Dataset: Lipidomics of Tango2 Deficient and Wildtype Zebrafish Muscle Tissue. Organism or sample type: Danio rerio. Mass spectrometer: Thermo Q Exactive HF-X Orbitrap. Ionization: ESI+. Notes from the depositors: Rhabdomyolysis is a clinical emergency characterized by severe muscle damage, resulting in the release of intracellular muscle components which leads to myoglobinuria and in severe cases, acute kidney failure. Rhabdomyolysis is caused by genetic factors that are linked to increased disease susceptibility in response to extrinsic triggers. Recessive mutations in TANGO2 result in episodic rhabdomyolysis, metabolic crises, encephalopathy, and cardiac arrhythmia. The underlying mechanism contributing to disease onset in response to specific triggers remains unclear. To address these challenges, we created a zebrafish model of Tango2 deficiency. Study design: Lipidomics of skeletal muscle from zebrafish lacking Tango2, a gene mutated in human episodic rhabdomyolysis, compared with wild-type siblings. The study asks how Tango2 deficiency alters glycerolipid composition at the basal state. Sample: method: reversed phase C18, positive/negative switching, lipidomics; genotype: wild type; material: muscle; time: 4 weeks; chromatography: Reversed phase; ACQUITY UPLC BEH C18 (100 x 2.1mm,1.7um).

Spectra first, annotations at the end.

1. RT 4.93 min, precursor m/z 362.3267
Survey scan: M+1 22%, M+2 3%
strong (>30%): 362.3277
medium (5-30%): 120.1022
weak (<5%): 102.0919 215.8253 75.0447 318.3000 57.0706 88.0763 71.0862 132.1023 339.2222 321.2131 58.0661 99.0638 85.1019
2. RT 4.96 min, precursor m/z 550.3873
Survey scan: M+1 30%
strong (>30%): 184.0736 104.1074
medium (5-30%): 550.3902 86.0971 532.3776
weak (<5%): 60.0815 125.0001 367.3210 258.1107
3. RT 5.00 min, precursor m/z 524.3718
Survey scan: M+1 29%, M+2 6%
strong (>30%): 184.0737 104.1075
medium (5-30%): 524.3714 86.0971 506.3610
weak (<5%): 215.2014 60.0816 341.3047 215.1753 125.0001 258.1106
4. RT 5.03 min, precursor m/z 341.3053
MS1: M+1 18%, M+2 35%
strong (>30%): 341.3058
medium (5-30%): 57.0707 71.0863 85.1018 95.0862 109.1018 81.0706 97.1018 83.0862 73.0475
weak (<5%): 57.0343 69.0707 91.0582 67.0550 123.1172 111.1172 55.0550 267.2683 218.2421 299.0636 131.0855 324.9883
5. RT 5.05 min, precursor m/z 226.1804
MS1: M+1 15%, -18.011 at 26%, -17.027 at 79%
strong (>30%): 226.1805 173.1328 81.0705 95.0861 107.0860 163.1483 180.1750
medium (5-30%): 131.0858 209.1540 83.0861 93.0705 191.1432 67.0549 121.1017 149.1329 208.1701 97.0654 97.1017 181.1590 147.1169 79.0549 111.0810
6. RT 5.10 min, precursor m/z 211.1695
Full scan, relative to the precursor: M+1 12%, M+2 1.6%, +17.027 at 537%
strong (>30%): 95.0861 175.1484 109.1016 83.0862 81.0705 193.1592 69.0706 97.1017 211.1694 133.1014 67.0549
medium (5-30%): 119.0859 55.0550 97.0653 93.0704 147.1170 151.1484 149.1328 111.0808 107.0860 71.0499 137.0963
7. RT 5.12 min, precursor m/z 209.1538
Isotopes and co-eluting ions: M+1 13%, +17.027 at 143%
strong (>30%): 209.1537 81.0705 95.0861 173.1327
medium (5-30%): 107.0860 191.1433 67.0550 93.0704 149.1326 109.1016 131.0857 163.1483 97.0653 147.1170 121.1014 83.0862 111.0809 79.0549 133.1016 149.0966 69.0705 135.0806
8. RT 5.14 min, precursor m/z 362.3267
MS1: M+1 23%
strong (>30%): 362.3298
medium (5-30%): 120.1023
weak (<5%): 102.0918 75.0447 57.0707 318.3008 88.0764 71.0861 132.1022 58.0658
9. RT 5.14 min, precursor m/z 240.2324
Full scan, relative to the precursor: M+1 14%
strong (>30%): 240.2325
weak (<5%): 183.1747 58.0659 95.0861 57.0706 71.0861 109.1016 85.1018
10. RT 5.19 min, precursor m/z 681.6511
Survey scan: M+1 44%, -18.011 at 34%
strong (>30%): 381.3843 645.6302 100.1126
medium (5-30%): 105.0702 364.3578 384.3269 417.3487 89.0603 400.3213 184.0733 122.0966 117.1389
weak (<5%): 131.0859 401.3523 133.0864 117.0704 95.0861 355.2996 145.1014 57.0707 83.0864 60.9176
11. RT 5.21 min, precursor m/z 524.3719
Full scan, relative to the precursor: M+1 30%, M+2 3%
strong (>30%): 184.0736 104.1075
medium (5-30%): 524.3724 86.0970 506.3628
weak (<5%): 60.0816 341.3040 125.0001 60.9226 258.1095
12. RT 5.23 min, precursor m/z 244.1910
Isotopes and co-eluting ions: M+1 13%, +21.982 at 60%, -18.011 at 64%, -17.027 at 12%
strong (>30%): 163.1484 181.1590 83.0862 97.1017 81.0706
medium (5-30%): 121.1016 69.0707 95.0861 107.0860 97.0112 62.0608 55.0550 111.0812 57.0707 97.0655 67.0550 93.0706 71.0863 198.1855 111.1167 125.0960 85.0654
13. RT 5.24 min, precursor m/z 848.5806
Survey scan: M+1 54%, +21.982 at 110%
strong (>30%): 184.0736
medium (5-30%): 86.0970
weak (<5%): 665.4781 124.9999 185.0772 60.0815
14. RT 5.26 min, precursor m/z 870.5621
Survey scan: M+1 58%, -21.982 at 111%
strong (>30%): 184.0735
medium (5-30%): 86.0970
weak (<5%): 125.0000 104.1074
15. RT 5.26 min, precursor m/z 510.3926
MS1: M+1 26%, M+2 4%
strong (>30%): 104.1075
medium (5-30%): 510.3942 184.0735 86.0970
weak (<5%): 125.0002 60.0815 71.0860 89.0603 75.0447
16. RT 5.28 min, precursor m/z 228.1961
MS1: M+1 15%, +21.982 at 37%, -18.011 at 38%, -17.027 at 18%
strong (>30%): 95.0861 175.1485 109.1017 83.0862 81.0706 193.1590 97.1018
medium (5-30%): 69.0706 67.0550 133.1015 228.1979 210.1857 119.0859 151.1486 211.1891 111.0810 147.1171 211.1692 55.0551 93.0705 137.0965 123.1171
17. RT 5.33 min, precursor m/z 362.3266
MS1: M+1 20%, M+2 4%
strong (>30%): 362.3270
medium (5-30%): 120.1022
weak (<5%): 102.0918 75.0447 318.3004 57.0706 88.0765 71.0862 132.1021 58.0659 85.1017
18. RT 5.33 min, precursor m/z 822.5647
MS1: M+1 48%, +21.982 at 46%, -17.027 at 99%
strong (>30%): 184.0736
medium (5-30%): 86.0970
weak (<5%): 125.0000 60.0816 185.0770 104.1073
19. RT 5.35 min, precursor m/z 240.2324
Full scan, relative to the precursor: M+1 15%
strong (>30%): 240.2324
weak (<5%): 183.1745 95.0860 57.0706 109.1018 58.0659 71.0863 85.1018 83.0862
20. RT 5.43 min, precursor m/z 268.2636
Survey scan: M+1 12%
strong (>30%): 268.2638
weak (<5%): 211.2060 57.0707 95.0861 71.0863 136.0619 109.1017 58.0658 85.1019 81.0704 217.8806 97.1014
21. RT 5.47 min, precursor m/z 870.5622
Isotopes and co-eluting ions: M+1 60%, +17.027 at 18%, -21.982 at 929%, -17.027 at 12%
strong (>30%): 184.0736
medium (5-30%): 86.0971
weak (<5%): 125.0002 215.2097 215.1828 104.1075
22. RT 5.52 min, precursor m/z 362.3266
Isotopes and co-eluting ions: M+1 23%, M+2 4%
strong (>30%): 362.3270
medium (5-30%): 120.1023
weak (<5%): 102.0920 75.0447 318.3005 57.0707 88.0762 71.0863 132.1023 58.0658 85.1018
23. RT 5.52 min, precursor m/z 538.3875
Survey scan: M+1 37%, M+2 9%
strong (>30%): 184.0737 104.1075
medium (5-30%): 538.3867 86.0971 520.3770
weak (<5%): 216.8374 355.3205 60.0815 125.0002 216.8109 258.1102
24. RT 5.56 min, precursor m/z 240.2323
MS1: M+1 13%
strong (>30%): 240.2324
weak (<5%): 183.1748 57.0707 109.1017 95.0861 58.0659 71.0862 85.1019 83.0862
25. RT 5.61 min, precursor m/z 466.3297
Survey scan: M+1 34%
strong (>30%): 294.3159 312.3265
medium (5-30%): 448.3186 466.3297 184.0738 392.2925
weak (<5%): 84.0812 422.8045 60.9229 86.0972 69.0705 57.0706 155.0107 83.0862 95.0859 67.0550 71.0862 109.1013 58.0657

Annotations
1 (362.3267): The ion is C20H44NO4+. Likely class: Organonitrogen compounds. (p = 1.00).
Annotated peaks: 362.3277: C20H44NO4+ precursor; 132.1023: C6H14NO2+; 120.1022: C5H14NO2+; 102.0919: C5H12NO+; 88.0763: C4H10NO+; 85.1019: C6H13+; 75.0447: C3H7O2+; 71.0862: C5H11+; 58.0661: C3H8N+; 57.0706: C4H9+
2 (550.3873): LPC 20:1, C28H56NO7P, [M+H]+; lysophosphatidylcholine by its class-specific fragments.
Annotated peaks: 550.3902: C28H57NO7P+ precursor; 532.3776: C28H55NO6P+; 184.0736: C5H15NO4P+; 104.1074: C5H14NO+; 86.0971: C5H12N+
3 (524.3718): Lipid: LPC 18:0 (C26H54NO7P, [M+H]+). The spectrum gives chain length, not branching or attachment site.
Annotated peaks: 524.3714: C26H55NO7P+ precursor; 506.3610: C26H53NO6P+; 215.2014: C13H27O2+; 184.0737: C5H15NO4P+; 104.1075: C5H14NO+; 86.0971: C5H12N+
4 (341.3053): The ion is C21H41O3+. Likely class: Glycerolipids. (p = 1.00).
Annotated peaks: 341.3058: C21H41O3+ precursor; 267.2683: C18H35O+; 131.0855: C10H11+; 123.1172: C9H15+; 111.1172: C8H15+; 109.1018: C8H13+; 97.1018: C7H13+; 95.0862: C7H11+; 85.1018: C6H13+; 83.0862: C6H11+; 81.0706: C6H9+; 71.0863: C5H11+; 69.0707: C5H9+; 67.0550: C5H7+; 57.0707: C4H9+; 57.0343: C3H5O+; 55.0550: C4H7+
5 (226.1804): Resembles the [M+H-H2O]+ spectrum of Brassylic acid (O=C(O)CCCCCCCCCCCC(=O)O, m/z 227.1642); the precursor differs by +HN -O. (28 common, 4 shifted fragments) That gives C13H24NO2+. Most simply O replaced by NH (such as acid to amide), position undetermined. The scaffold is a hypothesis.
Annotated peaks: 226.1805: C13H24NO2+ precursor; 209.1540: C13H21O2+; 208.1701: C13H22NO+; 191.1432: C13H19O+; 181.1590: C12H21O+; 180.1750: C12H22N+; 173.1328: C13H17+; 163.1483: C12H19+; 149.1329: C11H17+; 147.1169: C11H15+; 131.0858: C10H11+; 121.1017: C9H13+; 111.0810: C7H11O+; 107.0860: C8H11+; 97.1017: C7H13+; 97.0654: C6H9O+; 95.0861: C7H11+; 93.0705: C7H9+; 83.0861: C6H11+; 81.0705: C6H9+; 79.0549: C6H7+
6 (211.1695): The ion is C13H23O2+.
Annotated peaks: 211.1694: C13H23O2+ precursor; 193.1592: C13H21O+; 175.1484: C13H19+; 151.1484: C11H19+; 149.1328: C11H17+; 147.1170: C11H15+; 137.0963: C9H13O+; 133.1014: C10H13+; 111.0808: C7H11O+; 109.1016: C8H13+; 107.0860: C8H11+; 97.1017: C7H13+; 97.0653: C6H9O+; 95.0861: C7H11+; 93.0704: C7H9+; 83.0862: C6H11+; 81.0705: C6H9+; 71.0499: C4H7O+; 69.0706: C5H9+; 67.0549: C5H7+; 55.0550: C4H7+
7 (209.1538): The ion is C13H21O2+. (p = 1.00).
Annotated peaks: 209.1537: C13H21O2+ precursor; 191.1433: C13H19O+; 173.1327: C13H17+; 163.1483: C12H19+; 149.1326: C11H17+; 149.0966: C10H13O+; 147.1170: C11H15+; 135.0806: C9H11O+; 133.1016: C10H13+; 131.0857: C10H11+; 121.1014: C9H13+; 111.0809: C7H11O+; 109.1016: C8H13+; 107.0860: C8H11+; 97.0653: C6H9O+; 95.0861: C7H11+; 93.0704: C7H9+; 83.0862: C6H11+; 81.0705: C6H9+; 79.0549: C6H7+; 69.0705: C5H9+; 67.0550: C5H7+
8 (362.3267): The ion is C20H44NO4+. Likely class: Organonitrogen compounds.
Annotated peaks: 362.3298: C20H44NO4+ precursor; 318.3008: C18H40NO3+; 132.1022: C6H14NO2+; 120.1023: C5H14NO2+; 102.0918: C5H12NO+; 88.0764: C4H10NO+; 75.0447: C3H7O2+; 71.0861: C5H11+; 58.0658: C3H8N+; 57.0707: C4H9+
9 (240.2324): The ion is C15H30NO+. (p = 1.00).
Annotated peaks: 240.2325: C15H30NO+ precursor; 183.1747: C12H23O+; 109.1016: C8H13+; 95.0861: C7H11+; 85.1018: C6H13+; 71.0861: C5H11+; 58.0659: C3H8N+; 57.0706: C4H9+
10 (681.6511): Likely formula C42H84N2O4 ([M+H]+, ion C42H85N2O4+). Likely class: Fatty Acyls.
Ranked candidates for C42H84N2O4 [M+H]+: CCCCCCC(O)CCCCCCCCCCC(=O)NCCCCCCNC(=O)CCCCCCCCCCC(O)CCCCCC, p=0.30; not listed, p=0.70
Annotated peaks: 645.6302: C42H81N2O2+; 381.3843: C24H49N2O+; 364.3578: C24H46NO+; 131.0859: C10H11+; 122.0966: C8H12N+; 117.1389: C6H17N2+; 105.0702: C8H9+; 100.1126: C6H14N+
11 (524.3719): [M+H]+ of LPC 18:0, C26H54NO7P (rule-based lipid annotation). Branching and the place of the chain on the backbone are not determined.
Annotated peaks: 524.3724: C26H55NO7P+ precursor; 506.3628: C26H53NO6P+; 184.0736: C5H15NO4P+; 104.1075: C5H14NO+; 86.0970: C5H12N+
12 (244.1910): The ion is C13H26NO3+. (p = 1.00).
Annotated peaks: 198.1855: C12H24NO+; 181.1590: C12H21O+; 163.1484: C12H19+; 125.0960: C8H13O+; 121.1016: C9H13+; 111.1167: C8H15+; 111.0812: C7H11O+; 107.0860: C8H11+; 97.1017: C7H13+; 97.0655: C6H9O+; 95.0861: C7H11+; 93.0706: C7H9+; 85.0654: C5H9O+; 83.0862: C6H11+; 81.0706: C6H9+; 71.0863: C5H11+; 69.0707: C5H9+; 67.0550: C5H7+; 62.0608: C2H8NO+; 57.0707: C4H9+; 55.0550: C4H7+
13 (848.5806): Likely formula C48H82NO9P ([M+H]+, ion C48H83NO9P+). Likely class: Glycerophospholipids. (p = 0.94).
Annotated peaks: 184.0736: C5H15NO4P+; 86.0970: C5H12N+
14 (870.5621): The ion is C48H82NNaO9P+. Another ion of the same compound would help confirm this.
Annotated peaks: 86.0970: C5H12N+
15 (510.3926): C26H56NO6P, seen as [M+H]+: LPC O-18:0. Class: ether lysophosphatidylcholine.
Annotated peaks: 510.3942: C26H57NO6P+ precursor; 184.0735: C5H15NO4P+; 125.0002: C2H6O4P+; 104.1075: C5H14NO+; 86.0970: C5H12N+; 75.0447: C3H7O2+; 71.0860: C5H11+; 60.0815: C3H10N+
16 (228.1961): The ion is C13H26NO2+. Likely class: Fatty Acyls.
Annotated peaks: 228.1979: C13H26NO2+ precursor; 210.1857: C13H24NO+; 193.1590: C13H21O+; 175.1485: C13H19+; 151.1486: C11H19+; 147.1171: C11H15+; 133.1015: C10H13+; 123.1171: C9H15+; 119.0859: C9H11+; 111.0810: C7H11O+; 109.1017: C8H13+; 97.1018: C7H13+; 95.0861: C7H11+; 93.0705: C7H9+; 83.0862: C6H11+; 81.0706: C6H9+; 69.0706: C5H9+; 67.0550: C5H7+; 55.0551: C4H7+
17 (362.3266): The ion is C20H44NO4+. Likely class: Organonitrogen compounds.
Annotated peaks: 362.3270: C20H44NO4+ precursor; 318.3004: C18H40NO3+; 132.1021: C6H14NO2+; 120.1022: C5H14NO2+; 102.0918: C5H12NO+; 88.0765: C4H10NO+; 85.1017: C6H13+; 75.0447: C3H7O2+; 71.0862: C5H11+; 58.0659: C3H8N+; 57.0706: C4H9+
18 (822.5647): Likely formula C46H80NO9P ([M+H]+, ion C46H81NO9P+). Likely class: Glycerophospholipids. (p = 0.90).
Annotated peaks: 184.0736: C5H15NO4P+; 86.0970: C5H12N+
19 (240.2324): The ion is C15H30NO+. (p = 1.00).
Annotated peaks: 240.2324: C15H30NO+ precursor; 183.1745: C12H23O+; 109.1018: C8H13+; 95.0860: C7H11+; 85.1018: C6H13+; 83.0862: C6H11+; 71.0863: C5H11+; 58.0659: C3H8N+; 57.0706: C4H9+
20 (268.2636): The ion is C17H34NO+.
Annotated peaks: 268.2638: C17H34NO+ precursor; 211.2060: C14H27O+; 109.1017: C8H13+; 97.1014: C7H13+; 95.0861: C7H11+; 85.1019: C6H13+; 81.0704: C6H9+; 71.0863: C5H11+; 58.0658: C3H8N+; 57.0707: C4H9+
21 (870.5622): The ion is C48H82NNaO9P+. Another ion of the same compound would help confirm this. (p = 0.92).
Annotated peaks: 86.0971: C5H12N+
22 (362.3266): The ion is C20H44NO4+. Likely class: Organonitrogen compounds. (p = 1.00).
Annotated peaks: 362.3270: C20H44NO4+ precursor; 318.3005: C18H40NO3+; 132.1023: C6H14NO2+; 120.1023: C5H14NO2+; 102.0920: C5H12NO+; 88.0762: C4H10NO+; 85.1018: C6H13+; 75.0447: C3H7O2+; 71.0863: C5H11+; 58.0658: C3H8N+; 57.0707: C4H9+
23 (538.3875): LPC 19:0, C27H56NO7P, [M+H]+; lysophosphatidylcholine by its class-specific fragments.
Annotated peaks: 538.3867: C27H57NO7P+ precursor; 520.3770: C27H55NO6P+; 184.0737: C5H15NO4P+; 104.1075: C5H14NO+; 86.0971: C5H12N+
24 (240.2323): The ion is C15H30NO+. (p = 1.00).
Annotated peaks: 240.2324: C15H30NO+ precursor; 183.1748: C12H23O+; 109.1017: C8H13+; 95.0861: C7H11+; 85.1019: C6H13+; 83.0862: C6H11+; 71.0862: C5H11+; 58.0659: C3H8N+; 57.0707: C4H9+
25 (466.3297): Likely formula C23H48NO6P ([M+H]+, ion C23H49NO6P+). Likely class: Glycerophospholipids.
Annotated peaks: 466.3297: C23H49NO6P+ precursor; 312.3265: C20H42NO+; 294.3159: C20H40N+; 184.0738: C5H15NO4P+
